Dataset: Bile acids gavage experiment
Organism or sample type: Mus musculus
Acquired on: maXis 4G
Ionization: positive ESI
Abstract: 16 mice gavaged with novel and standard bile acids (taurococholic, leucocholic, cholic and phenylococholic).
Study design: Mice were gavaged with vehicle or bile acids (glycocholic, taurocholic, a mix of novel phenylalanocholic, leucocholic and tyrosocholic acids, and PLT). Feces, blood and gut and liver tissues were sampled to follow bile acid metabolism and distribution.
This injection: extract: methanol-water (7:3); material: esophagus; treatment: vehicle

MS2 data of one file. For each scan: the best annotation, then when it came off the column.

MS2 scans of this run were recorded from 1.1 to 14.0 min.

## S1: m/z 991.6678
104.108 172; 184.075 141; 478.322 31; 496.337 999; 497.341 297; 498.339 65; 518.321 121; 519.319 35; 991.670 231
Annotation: Composition C48H101N2O14P2+; not identified further. Class: Glycerophospholipids. Confidence 0.97. Retention time: 397 s.
Assigned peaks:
- 104.108: C5H14NO+
- 498.339: C34H44NO2+
- 991.670: C48H101N2O14P2+ (precursor)

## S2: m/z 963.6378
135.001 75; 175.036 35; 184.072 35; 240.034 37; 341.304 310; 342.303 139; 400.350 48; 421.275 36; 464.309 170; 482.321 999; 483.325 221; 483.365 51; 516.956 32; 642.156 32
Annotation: Composition C46H97N2O14P2+; not identified further. Confidence 0.95. Retention time: 431 s.

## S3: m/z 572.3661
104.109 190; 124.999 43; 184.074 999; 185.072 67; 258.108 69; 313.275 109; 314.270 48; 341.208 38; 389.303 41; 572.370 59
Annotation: Level 3: LPC 22:4 | C30H54NO7P | [M+H]+. Double-bond position and branching are not determined. Retention time: 411 s.
Assigned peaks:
- 124.999: C2H6O4P+
- 313.275: C19H37O3+
- 314.270: C18H36NO3+
- 572.370: C30H55NO7P+ (precursor)

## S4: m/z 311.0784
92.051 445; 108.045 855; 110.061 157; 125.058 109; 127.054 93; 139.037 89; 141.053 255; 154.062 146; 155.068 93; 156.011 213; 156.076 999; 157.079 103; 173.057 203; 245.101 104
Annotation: Neutral formula C12H14N4O4S ([M+H]+); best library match Sulfadimethoxine, SMILES c1cc(S(=O)(=O)Nc2cc(OC)nc(OC)n2)ccc1N. Alternative with the same formula: Sulfadoxine (COc1ncnc(NS(=O)(=O)c2ccc(N)cc2)c1OC). Compound class: Benzene and substituted derivatives. Retention time: 258 s.
Assigned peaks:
- 108.045: C6H6NO+
- 125.058: C5H7N3O+•
- 127.054: C10H7+
- 141.053: C5H7N3O2+•
- 154.062: C6H8N3O2+
- 156.011: C4H4N4OS+•
- 156.076: C6H10N3O2+
- 173.057: C6H9N2O4+

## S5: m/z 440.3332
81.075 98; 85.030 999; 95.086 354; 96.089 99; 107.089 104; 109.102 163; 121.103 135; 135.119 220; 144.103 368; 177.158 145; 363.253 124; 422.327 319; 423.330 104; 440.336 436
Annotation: Lipid: CAR 18:2;O (C25H45NO5, [M+H]+). Only the carbons, unsaturation and extra oxygens of the chain are known. Retention time: 341 s.
Assigned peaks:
- 95.086: C7H11+
- 109.102: C8H13+
- 144.103: C7H14NO2+
- 363.253: C22H35O4+ loss of C3H11NO
- 422.327: C25H44NO4+ loss of H2O
- 440.336: C25H46NO5+ (precursor)

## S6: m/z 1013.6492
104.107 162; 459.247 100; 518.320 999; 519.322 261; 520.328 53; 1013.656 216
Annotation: Composition C48H100N2NaO14P2+; not identified further. Class: Glycerophospholipids. Confidence 0.99. Retention time: 396 s.
Assigned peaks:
- 104.107: C5H14NO+
- 1013.656: C48H100N2NaO14P2+ (precursor)

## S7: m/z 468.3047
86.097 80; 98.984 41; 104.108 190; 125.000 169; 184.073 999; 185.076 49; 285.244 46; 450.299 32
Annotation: Fragments are those of a lysophosphatidylcholine. Mass fits LPC 14:0, C22H46NO7P, as [M+H]+. Branching and the place of the chain on the backbone are not determined. Retention time: 361 s.
Assigned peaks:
- 86.097: C5H12N+
- 98.984: H4O4P+
- 125.000: C2H6O4P+
